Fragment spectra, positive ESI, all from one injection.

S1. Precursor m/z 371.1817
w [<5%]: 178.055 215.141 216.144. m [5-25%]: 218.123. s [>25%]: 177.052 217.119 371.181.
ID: Likely formula C20H28O5 ([M+Na]+, ion C20H28NaO5+). Confidence 0.90. Retention time: 341 s.
Annotated peaks: 371.181 = C20H28NaO5+ (precursor) | 217.119 = C12H18NaO2+ | 177.052 = C8H10NaO3+

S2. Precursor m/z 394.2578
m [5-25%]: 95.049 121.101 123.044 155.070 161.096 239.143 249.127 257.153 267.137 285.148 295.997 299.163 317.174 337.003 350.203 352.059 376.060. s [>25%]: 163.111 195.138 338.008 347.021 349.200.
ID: The ion is C22H36NO5+. Confidence 0.93. Retention time: 338 s.
Annotated peaks: 349.200 = C20H29O5+ (C2H7N lost) | 317.174 = C19H25O4+ (C3H11NO lost) | 299.163 = C19H23O3+ (C3H13NO2 lost) | 195.138 = C12H19O2+ | 163.111 = C11H15O+ | 161.096 = C11H13O+ | 155.070 = C8H11O3+ | 123.044 = C7H7O2+ | 121.101 = C9H13+ | 95.049 = C6H7O+

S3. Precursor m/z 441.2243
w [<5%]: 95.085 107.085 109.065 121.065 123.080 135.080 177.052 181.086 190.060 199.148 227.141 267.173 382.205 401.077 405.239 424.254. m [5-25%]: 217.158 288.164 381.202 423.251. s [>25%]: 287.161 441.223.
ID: Likely formula C24H34O6 ([M+Na]+, ion C24H34NaO6+). Confidence 0.98. Retention time: 341 s.
Annotated peaks: 441.223 = C24H34NaO6+ (precursor) | 381.202 = C22H30NaO4+ (C2H4O2 lost) | 287.161 = C16H24NaO3+ | 227.141 = C14H20NaO+ | 217.158 = C15H21O+ | 199.148 = C15H19+ | 181.086 = C10H13O3+ | 177.052 = C8H10NaO3+ | 135.080 = C9H11O+ | 121.065 = C8H9O+

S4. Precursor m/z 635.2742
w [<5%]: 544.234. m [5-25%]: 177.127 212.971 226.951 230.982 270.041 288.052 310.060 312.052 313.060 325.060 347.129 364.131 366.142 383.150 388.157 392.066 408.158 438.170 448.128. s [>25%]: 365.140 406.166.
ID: No annotation. Retention time: 340 s.

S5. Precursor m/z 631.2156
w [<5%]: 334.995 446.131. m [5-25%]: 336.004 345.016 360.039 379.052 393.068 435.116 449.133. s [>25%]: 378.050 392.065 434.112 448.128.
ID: Not annotated. Retention time: 342 s.

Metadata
Acquired on: Q Exactive
Sample metadata: material: altertoxin II; method: C18 reverse phase, positive ESI, Q Exactive; extract: ethyl acetate; run type: standard
Study: Chemical and Genetic Fungal Diversity
MassIVE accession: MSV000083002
